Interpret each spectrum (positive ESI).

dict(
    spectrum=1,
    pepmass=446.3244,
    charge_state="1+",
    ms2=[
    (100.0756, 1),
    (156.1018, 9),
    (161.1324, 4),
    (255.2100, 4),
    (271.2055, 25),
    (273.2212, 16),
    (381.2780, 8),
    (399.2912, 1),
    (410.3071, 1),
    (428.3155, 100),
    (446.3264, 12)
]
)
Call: Composition C27H44NO4+; not identified further. Class: Steroids and steroid derivatives. (p = 1.00). tR 4.3 min.
Annotated peaks: 156.1018: C8H14NO2+ | 161.1324: C12H17+ | 271.2055: C19H27O+ | 273.2212: C19H29O+ | 381.2780: C26H37O2+ | 428.3155: C27H42NO3+ | 446.3264: C27H44NO4+ precursor

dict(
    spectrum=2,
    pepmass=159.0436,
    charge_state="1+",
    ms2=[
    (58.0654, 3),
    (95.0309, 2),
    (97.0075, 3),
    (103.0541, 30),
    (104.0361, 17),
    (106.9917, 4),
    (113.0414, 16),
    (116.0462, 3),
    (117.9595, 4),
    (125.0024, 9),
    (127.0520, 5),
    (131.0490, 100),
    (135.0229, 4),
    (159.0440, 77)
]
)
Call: Composition C10H7O2+; not identified further. (p = 0.96). tR 3.3 min.
Candidates for C10H6O2 [M+H]+, with the chance of each: 30% 1,4-Naphthoquinone, O=C1C=CC(=O)c2ccccc21 | 13% 1,2-Naphthoquinone, O=C1C=Cc2ccccc2C1=O | 4% 3-methylideneindene-1,2-dione, C=C1C(=O)C(=O)c2ccccc21 | 53% something else
Annotated peaks: 103.0541: C8H7+ | 131.0490: C9H7O+ | 159.0440: C10H7O2+ precursor

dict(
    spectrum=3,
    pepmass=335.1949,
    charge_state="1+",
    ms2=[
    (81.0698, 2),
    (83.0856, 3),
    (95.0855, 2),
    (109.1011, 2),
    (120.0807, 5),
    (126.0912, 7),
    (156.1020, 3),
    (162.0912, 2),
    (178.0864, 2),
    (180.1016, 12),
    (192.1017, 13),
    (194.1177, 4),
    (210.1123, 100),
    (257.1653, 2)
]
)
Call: Tentative composition C18H27N2O4+. (p = 0.51). tR 4.3 min.
Annotated peaks: 120.0807: C8H10N+ | 126.0912: C7H12NO+ | 180.1016: C10H14NO2+ | 192.1017: C11H14NO2+ | 210.1123: C11H16NO3+

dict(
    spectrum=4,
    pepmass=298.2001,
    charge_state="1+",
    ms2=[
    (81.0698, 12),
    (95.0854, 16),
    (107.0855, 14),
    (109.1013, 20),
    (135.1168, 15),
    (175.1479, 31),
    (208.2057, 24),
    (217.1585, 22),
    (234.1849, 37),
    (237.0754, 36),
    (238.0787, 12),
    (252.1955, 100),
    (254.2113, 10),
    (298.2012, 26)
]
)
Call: Ion C16H28NO4+, likely [M+H]+ of C16H27NO4; structure open. (p = 0.92). tR 4.0 min.
Annotated peaks: 81.0698: C6H9+ | 95.0854: C7H11+ | 107.0855: C8H11+ | 109.1013: C8H13+ | 135.1168: C10H15+ | 175.1479: C13H19+ | 208.2057: C14H26N+ | 217.1585: C15H21O+ | 234.1849: C15H24NO+ | 252.1955: C15H26NO2+ | 254.2113: C15H28NO2+ | 298.2012: C16H28NO4+ precursor

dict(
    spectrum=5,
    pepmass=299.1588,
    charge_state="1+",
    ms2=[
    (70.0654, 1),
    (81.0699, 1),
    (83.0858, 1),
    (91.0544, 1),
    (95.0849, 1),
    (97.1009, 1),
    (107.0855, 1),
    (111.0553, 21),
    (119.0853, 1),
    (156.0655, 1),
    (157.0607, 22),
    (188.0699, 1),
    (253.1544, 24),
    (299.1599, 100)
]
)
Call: Tentative composition C14H23N2O5+. (p = 0.73). tR 3.3 min.
Annotated peaks: 111.0553: C5H7N2O+ | 157.0607: C6H9N2O3+ | 253.1544: C13H21N2O3+ | 299.1599: C14H23N2O5+ precursor

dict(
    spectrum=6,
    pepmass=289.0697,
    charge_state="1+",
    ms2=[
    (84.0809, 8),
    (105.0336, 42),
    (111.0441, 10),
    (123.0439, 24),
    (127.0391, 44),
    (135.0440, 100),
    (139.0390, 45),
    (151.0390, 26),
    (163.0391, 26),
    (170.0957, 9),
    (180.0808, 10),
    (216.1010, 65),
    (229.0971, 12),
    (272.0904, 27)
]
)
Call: Ion C15H13O6+, likely [M+H]+ of C15H12O6; structure open. (p = 0.94). tR 3.1 min.
Candidates for C15H12O6 [M+H]+, with the chance of each: 6% 2-(2,6-dihydroxyphenyl)-5,7-dihydroxy-4H-chromen-3-one, O=C1Cc2c(O)cc(O)cc2OC1c1c(O)cccc1O | 5% Oc1ccc2c(c1)OC1c3c(O)cc(O)cc3OC2C1O | 89% something else
Annotated peaks: 105.0336: C7H5O+ | 111.0441: C6H7O2+ | 123.0439: C7H7O2+ | 127.0391: C6H7O3+ | 135.0440: C8H7O2+ | 139.0390: C7H7O3+ | 151.0390: C8H7O3+ | 163.0391: C9H7O3+

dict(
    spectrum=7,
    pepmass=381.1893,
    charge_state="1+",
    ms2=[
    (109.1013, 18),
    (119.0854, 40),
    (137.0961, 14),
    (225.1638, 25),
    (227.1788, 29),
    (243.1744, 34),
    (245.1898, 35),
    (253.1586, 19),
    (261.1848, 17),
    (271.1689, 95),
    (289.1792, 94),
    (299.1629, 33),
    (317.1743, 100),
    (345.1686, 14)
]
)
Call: Ion C20H29O7+, likely [M+H]+ of C20H28O7; structure open. (p = 0.83). tR 3.2 min.
Annotated peaks: 109.1013: C8H13+ | 119.0854: C9H11+ | 137.0961: C9H13O+ | 225.1638: C17H21+ | 227.1788: C17H23+ | 243.1744: C17H23O+ | 245.1898: C17H25O+ | 253.1586: C18H21O+ | 261.1848: C17H25O2+ | 271.1689: C18H23O2+ | 289.1792: C18H25O3+ | 299.1629: C19H23O3+ | 317.1743: C19H25O4+ | 345.1686: C20H25O5+

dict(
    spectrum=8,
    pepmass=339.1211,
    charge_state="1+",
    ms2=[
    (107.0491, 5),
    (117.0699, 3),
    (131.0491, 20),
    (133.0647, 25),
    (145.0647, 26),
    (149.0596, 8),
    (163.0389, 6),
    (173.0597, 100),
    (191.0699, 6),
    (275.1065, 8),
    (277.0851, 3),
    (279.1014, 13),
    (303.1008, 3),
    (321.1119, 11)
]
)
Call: Composition C20H19O5+; not identified further. (p = 1.00). tR 4.4 min.
Annotated peaks: 107.0491: C7H7O+ | 131.0491: C9H7O+ | 133.0647: C9H9O+ | 145.0647: C10H9O+ | 149.0596: C9H9O2+ | 163.0389: C9H7O3+ | 173.0597: C11H9O2+ | 191.0699: C11H11O3+ | 275.1065: C19H15O2+ | 279.1014: C18H15O3+ | 321.1119: C20H17O4+

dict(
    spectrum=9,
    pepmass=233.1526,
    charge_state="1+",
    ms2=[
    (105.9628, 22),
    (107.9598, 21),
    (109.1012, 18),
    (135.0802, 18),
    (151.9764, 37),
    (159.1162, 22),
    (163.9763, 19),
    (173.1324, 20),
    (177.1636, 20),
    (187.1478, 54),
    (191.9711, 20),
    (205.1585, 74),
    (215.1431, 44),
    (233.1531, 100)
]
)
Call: Composition C15H21O2+; not identified further. (p = 1.00). tR 4.4 min.
Annotated peaks: 109.1012: C8H13+ | 135.0802: C9H11O+ | 159.1162: C12H15+ | 173.1324: C13H17+ | 177.1636: C13H21+ | 187.1478: C14H19+ | 205.1585: C14H21O+ | 215.1431: C15H19O+ | 233.1531: C15H21O2+ precursor

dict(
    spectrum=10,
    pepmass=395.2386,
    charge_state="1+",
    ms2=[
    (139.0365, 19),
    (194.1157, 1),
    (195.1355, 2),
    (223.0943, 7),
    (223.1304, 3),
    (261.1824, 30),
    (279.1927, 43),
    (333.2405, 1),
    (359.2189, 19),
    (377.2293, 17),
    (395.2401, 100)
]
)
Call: Ion C20H36NaO6+, likely [M+Na]+ of C20H36O6; structure open. (p = 0.99). tR 4.1 min.
Annotated peaks: 139.0365: C5H8NaO3+ | 195.1355: C10H20NaO2+ | 223.0943: C10H16NaO4+ | 223.1304: C11H20NaO3+ | 261.1824: C15H26NaO2+ | 279.1927: C15H28NaO3+ | 377.2293: C20H34NaO5+ | 395.2401: C20H36NaO6+ precursor

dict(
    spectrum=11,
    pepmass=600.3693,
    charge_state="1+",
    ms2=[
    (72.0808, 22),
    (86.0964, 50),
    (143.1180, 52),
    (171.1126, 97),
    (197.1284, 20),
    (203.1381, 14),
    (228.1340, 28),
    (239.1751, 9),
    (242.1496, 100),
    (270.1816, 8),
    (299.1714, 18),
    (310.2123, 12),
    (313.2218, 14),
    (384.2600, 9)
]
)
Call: Ion C27H50N7O8+, likely [M+H]+ of C27H49N7O8; structure open. (p = 0.92). tR 3.4 min.
Annotated peaks: 72.0808: C4H10N+ | 86.0964: C5H12N+ | 143.1180: C7H15N2O+ | 171.1126: C8H15N2O2+ | 197.1284: C10H17N2O2+ | 203.1381: C9H19N2O3+ | 228.1340: C10H18N3O3+ | 239.1751: C13H23N2O2+ | 242.1496: C11H20N3O3+ | 270.1816: C13H24N3O3+ | 299.1714: C13H23N4O4+ | 310.2123: C16H28N3O3+ | 313.2218: C13H27N7O2+•

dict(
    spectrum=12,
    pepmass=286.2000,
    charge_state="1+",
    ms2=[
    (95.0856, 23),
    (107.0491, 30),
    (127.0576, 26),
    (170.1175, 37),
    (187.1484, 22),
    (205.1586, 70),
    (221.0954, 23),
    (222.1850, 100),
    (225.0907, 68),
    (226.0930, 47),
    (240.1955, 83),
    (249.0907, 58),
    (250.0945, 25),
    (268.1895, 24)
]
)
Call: Composition C15H28NO4+; not identified further. (p = 0.99). tR 3.9 min.
Annotated peaks: 95.0856: C7H11+ | 107.0491: C7H7O+ | 170.1175: C9H16NO2+ | 187.1484: C14H19+ | 205.1586: C14H21O+ | 222.1850: C14H24NO+ | 240.1955: C14H26NO2+ | 268.1895: C15H26NO3+

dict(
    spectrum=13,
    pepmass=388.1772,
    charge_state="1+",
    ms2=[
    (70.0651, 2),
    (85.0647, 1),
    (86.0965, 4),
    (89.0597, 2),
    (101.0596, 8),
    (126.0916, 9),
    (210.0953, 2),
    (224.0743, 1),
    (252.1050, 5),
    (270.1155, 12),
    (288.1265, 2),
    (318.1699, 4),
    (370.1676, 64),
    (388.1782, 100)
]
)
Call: Tentative composition C18H30NO6S+. (p = 0.65). tR 3.2 min.
Annotated peaks: 86.0965: C5H12N+ | 101.0596: C5H9O2+ | 126.0916: C7H12NO+ | 252.1050: C13H18NO2S+ | 270.1155: C13H20NO3S+ | 318.1699: C18H24NO4+ | 370.1676: C18H28NO5S+ | 388.1782: C18H30NO6S+ precursor

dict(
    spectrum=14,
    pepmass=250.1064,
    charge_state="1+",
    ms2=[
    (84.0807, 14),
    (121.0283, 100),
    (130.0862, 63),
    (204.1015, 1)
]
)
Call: Ion C13H16NO4+, likely [M+H]+ of C13H15NO4; structure open. (p = 0.98). tR 3.7 min.
Candidates for C13H15NO4 [M+H]+, with the chance of each: 12% 1-(4-hydroxybenzoyl)piperidine-2-carboxylic acid, O=C(O)C1CCCCN1C(=O)c1ccc(O)cc1 | 5% 1-(4-hydroxybenzoyl)-2-methylpyrrolidine-2-carboxylic acid, CC1(C(=O)O)CCCN1C(=O)c1ccc(O)cc1 | 83% something else
Annotated peaks: 84.0807: C5H10N+ | 121.0283: C7H5O2+ | 130.0862: C6H12NO2+

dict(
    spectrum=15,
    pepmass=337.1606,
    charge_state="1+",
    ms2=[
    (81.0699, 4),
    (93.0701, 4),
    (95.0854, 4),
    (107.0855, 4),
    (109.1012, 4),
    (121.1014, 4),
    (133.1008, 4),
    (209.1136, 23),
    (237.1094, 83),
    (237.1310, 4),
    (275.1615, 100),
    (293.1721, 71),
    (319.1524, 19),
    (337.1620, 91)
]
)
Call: Ion C16H26NaO6+, likely [M+Na]+ of C16H26O6; structure open. (p = 0.98). tR 4.0 min.
Annotated peaks: 95.0854: C7H11+ | 109.1012: C8H13+ | 237.1094: C11H18NaO4+ | 275.1615: C15H24NaO3+ | 293.1721: C15H26NaO4+ | 319.1524: C16H24NaO5+ | 337.1620: C16H26NaO6+ precursor

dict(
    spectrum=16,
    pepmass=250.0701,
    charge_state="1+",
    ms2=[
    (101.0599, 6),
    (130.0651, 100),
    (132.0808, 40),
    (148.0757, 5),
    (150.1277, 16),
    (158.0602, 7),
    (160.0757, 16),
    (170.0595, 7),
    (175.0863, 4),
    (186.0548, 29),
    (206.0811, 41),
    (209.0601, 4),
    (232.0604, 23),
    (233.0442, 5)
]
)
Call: Ion C12H12NO5+, likely [M+H]+ of C12H11NO5; structure open. Class: Indoles and derivatives. (p = 0.98). tR 3.5 min.
Candidates for C12H11NO5 [M+H]+, with the chance of each: 45% 2-hydroxy-2-(1H-indol-3-ylmethyl)propanedioic acid, O=C(O)C(O)(Cc1c[nH]c2ccccc12)C(=O)O | 8% 3-(3-formyl-1H-indol-4-yl)-2,3-dihydroxypropanoic acid, O=Cc1c[nH]c2cccc(C(O)C(O)C(=O)O)c12 | 4% 2-hydroxy-3-(1H-indol-2-yl)butanedioic acid, O=C(O)C(O)C(C(=O)O)c1cc2ccccc2[nH]1 | 43% something else
Annotated peaks: 130.0651: C9H8N+ | 132.0808: C9H10N+ | 148.0757: C9H10NO+ | 158.0602: C10H8NO+ | 160.0757: C10H10NO+ | 170.0595: C11H8NO+ | 186.0548: C11H8NO2+ | 206.0811: C11H12NO3+ | 232.0604: C12H10NO4+ | 233.0442: C12H9O5+

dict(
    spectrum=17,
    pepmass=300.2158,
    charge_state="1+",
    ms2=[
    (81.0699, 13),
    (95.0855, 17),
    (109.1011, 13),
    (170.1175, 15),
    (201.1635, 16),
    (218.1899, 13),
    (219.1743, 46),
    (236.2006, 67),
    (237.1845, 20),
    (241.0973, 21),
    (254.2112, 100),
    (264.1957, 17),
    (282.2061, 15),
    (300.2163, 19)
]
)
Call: Ion C16H30NO4+, likely [M+H]+ of C16H29NO4; structure open. (p = 0.92). tR 4.1 min.
Annotated peaks: 81.0699: C6H9+ | 95.0855: C7H11+ | 109.1011: C8H13+ | 170.1175: C9H16NO2+ | 201.1635: C15H21+ | 218.1899: C15H24N+ | 219.1743: C15H23O+ | 236.2006: C15H26NO+ | 237.1845: C15H25O2+ | 254.2112: C15H28NO2+ | 264.1957: C16H26NO2+ | 282.2061: C16H28NO3+ | 300.2163: C16H30NO4+ precursor

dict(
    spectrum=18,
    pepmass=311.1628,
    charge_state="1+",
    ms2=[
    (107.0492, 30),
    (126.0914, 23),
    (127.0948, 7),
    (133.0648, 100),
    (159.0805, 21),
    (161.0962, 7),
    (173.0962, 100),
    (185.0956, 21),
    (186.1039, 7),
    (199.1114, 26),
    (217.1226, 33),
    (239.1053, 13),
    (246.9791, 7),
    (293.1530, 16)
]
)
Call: Composition C20H23O3+; not identified further. (p = 1.00). tR 3.6 min.
Annotated peaks: 107.0492: C7H7O+ | 133.0648: C9H9O+ | 159.0805: C11H11O+ | 161.0962: C11H13O+ | 173.0962: C12H13O+ | 185.0956: C13H13O+ | 199.1114: C14H15O+ | 217.1226: C14H17O2+ | 293.1530: C20H21O2+

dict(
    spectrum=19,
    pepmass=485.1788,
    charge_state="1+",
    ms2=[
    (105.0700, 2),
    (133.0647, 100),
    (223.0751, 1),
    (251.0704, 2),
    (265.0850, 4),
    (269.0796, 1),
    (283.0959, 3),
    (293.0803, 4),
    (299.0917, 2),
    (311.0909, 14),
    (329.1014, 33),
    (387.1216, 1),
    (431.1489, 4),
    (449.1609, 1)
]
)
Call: The ion is best explained as C26H29O9+. tR 3.7 min.
Annotated peaks: 133.0647: C9H9O+ | 293.0803: C18H13O4+ | 311.0909: C18H15O5+ | 329.1014: C18H17O6+ | 431.1489: C26H23O6+

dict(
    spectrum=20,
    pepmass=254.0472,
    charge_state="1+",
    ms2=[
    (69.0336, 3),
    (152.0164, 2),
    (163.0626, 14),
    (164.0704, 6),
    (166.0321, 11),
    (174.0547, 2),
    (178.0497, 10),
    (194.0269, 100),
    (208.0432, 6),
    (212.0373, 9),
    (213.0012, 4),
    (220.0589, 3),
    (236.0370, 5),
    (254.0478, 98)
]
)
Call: Ion C11H12NO4S+, likely [M+H]+ of C11H11NO4S; structure open. (p = 0.82). tR 3.4 min.
Annotated peaks: 163.0626: C9H9NO2+• | 164.0704: C9H10NO2+ | 166.0321: C8H8NOS+ | 178.0497: C9H8NO3+ | 194.0269: C9H8NO2S+ | 208.0432: C10H10NO2S+ | 212.0373: C9H10NO3S+ | 236.0370: C11H10NO3S+ | 254.0478: C11H12NO4S+ precursor

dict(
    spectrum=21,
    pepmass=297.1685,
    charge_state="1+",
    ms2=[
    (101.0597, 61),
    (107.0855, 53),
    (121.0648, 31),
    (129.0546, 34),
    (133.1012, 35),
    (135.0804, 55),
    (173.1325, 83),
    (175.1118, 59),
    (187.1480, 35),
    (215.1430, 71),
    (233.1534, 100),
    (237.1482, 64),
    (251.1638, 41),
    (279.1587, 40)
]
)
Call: Composition C16H25O5+; not identified further. (p = 1.00). tR 4.0 min.
Annotated peaks: 101.0597: C5H9O2+ | 107.0855: C8H11+ | 121.0648: C8H9O+ | 129.0546: C6H9O3+ | 133.1012: C10H13+ | 135.0804: C9H11O+ | 173.1325: C13H17+ | 175.1118: C12H15O+ | 187.1480: C14H19+ | 215.1430: C15H19O+ | 233.1534: C15H21O2+ | 237.1482: C14H21O3+ | 251.1638: C15H23O3+ | 279.1587: C16H23O4+

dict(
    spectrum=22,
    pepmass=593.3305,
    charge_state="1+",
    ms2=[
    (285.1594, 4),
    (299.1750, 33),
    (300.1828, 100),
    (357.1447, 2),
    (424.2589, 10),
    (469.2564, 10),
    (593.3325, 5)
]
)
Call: Ion C33H45N4O6+, likely [M+H]+ of C33H44N4O6; structure open. Class: Tetrapyrroles and derivatives. (p = 0.94). tR 4.4 min.
Candidates for C33H44N4O6 [M+H]+, with the chance of each: 49% Urobilinogen, CCC1=C(C)C(Cc2[nH]c(Cc3[nH]c(CC4NC(=O)C(C)=C4CC)c(C)c3CCC(=O)O)c(CCC(=O)O)c2C)NC1=O | 4% CCC=C(C)C(Cc1[nH]c(C=C2N=C(CC3NC(=O)C(C)=C3CC)C(C)=C2CCC(=O)O)c(CCC(=O)O)c1C)NC=O | 47% something else
Annotated peaks: 285.1594: C17H21N2O2+ | 299.1750: C18H23N2O2+ | 300.1828: C18H24N2O2+• | 424.2589: C25H34N3O3+ | 593.3325: C33H45N4O6+ precursor

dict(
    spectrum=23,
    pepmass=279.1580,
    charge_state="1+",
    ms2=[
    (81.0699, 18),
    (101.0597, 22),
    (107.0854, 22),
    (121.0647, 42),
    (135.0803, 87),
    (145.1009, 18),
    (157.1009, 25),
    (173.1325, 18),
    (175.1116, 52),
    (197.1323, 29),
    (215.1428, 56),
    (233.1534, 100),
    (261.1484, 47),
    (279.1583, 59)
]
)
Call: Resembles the [M+H]+ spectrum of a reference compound (CC(C(=O)O)=C1CCC2(C)CCC(O)C(C)C2C1=O, m/z 267.1591); the precursor differs by +C. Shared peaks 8, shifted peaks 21. So [M+H]+ of C16H22O4. The formula is firmer than the structure. Possibly an in-source product of scan 21. tR 4.0 min.
Annotated peaks: 81.0699: C6H9+ | 107.0854: C8H11+ | 121.0647: C8H9O+ | 135.0803: C9H11O+ | 145.1009: C11H13+ | 157.1009: C12H13+ | 173.1325: C13H17+ | 175.1116: C12H15O+ | 197.1323: C15H17+ | 215.1428: C15H19O+ | 233.1534: C15H21O2+ | 261.1484: C16H21O3+ | 279.1583: C16H23O4+ precursor

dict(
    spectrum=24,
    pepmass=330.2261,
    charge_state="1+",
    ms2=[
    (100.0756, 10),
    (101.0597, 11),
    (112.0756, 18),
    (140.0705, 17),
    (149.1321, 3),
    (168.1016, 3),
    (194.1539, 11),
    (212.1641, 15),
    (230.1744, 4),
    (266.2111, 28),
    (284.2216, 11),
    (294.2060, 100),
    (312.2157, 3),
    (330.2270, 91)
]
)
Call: Ion C17H32NO5+, likely [M+H]+ of C17H31NO5; structure open. Class: Fatty Acyls. (p = 0.84). tR 3.8 min.
Annotated peaks: 100.0756: C5H10NO+ | 101.0597: C5H9O2+ | 112.0756: C6H10NO+ | 140.0705: C7H10NO2+ | 194.1539: C12H20NO+ | 212.1641: C12H22NO2+ | 266.2111: C16H28NO2+ | 284.2216: C16H30NO3+ | 294.2060: C17H28NO3+ | 330.2270: C17H32NO5+ precursor

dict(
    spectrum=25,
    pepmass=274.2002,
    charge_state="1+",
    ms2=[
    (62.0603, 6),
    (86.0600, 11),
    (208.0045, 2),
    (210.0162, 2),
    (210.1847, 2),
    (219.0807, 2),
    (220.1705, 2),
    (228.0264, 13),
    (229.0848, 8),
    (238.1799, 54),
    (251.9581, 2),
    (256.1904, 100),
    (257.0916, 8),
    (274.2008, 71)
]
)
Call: Ion C14H28NO4+, likely [M+H]+ of C14H27NO4; structure open. (p = 0.91). tR 3.6 min.
Annotated peaks: 62.0603: C2H8NO+ | 86.0600: C4H8NO+ | 238.1799: C14H24NO2+ | 256.1904: C14H26NO3+ | 274.2008: C14H28NO4+ precursor

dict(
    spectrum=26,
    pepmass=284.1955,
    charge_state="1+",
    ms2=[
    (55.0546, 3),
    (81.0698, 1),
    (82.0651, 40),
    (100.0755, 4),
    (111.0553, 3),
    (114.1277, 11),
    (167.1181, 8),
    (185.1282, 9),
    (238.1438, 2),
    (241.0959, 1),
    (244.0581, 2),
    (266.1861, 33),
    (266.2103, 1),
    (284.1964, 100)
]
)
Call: Tentative composition C14H26N3O3+. (p = 0.66). tR 3.6 min.
Annotated peaks: 55.0546: C4H7+ | 82.0651: C5H8N+ | 100.0755: C5H10NO+ | 111.0553: C5H7N2O+ | 114.1277: C7H16N+ | 167.1181: C9H15N2O+ | 185.1282: C9H17N2O2+ | 238.1438: C13H20NO3+ | 266.1861: C14H24N3O2+ | 284.1964: C14H26N3O3+ precursor

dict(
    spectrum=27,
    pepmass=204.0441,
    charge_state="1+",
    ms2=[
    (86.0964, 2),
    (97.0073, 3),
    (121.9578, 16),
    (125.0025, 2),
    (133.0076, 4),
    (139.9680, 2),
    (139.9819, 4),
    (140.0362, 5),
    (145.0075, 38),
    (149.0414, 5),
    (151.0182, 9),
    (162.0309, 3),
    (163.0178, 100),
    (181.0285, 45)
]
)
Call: No confident match or formula. tR 3.5 min.

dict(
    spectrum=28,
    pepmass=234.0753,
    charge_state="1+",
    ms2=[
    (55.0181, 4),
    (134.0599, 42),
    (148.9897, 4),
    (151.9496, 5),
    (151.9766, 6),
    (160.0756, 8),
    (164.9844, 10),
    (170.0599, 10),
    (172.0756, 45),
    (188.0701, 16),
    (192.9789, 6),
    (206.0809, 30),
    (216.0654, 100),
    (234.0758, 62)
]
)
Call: Composition C12H12NO4+; not identified further. (p = 0.99). tR 3.2 min.
Annotated peaks: 55.0181: C3H3O+ | 134.0599: C8H8NO+ | 160.0756: C10H10NO+ | 170.0599: C11H8NO+ | 172.0756: C11H10NO+ | 188.0701: C11H10NO2+ | 206.0809: C11H12NO3+ | 216.0654: C12H10NO3+ | 234.0758: C12H12NO4+ precursor

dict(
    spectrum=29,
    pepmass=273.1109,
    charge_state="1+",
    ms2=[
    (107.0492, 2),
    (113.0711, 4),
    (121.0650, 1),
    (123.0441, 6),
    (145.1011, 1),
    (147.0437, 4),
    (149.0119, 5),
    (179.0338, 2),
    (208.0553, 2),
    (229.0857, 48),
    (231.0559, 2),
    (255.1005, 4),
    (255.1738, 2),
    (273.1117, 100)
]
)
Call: Composition C16H17O4+; not identified further. (p = 1.00). tR 3.9 min.
Annotated peaks: 107.0492: C7H7O+ | 123.0441: C7H7O2+ | 147.0437: C9H7O2+ | 179.0338: C9H7O4+ | 229.0857: C14H13O3+ | 255.1005: C16H15O3+ | 273.1117: C16H17O4+ precursor

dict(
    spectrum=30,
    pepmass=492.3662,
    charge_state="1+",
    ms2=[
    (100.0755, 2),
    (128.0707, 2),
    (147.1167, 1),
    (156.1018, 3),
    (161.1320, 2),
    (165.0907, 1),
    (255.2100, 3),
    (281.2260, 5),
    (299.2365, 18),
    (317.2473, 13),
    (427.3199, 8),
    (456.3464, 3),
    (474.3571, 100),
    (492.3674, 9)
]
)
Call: Composition C29H50NO5+; not identified further. (p = 0.96). tR 4.2 min.
Annotated peaks: 299.2365: C21H31O+ | 317.2473: C21H33O2+ | 427.3199: C28H43O3+ | 474.3571: C29H48NO4+ | 492.3674: C29H50NO5+ precursor

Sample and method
Species: Pan troglodytes
Instrument: Q Exactive
Extract: 50% methanol
Material: feces
Method: LC-MS/MS, Q Exactive, DDA
Project: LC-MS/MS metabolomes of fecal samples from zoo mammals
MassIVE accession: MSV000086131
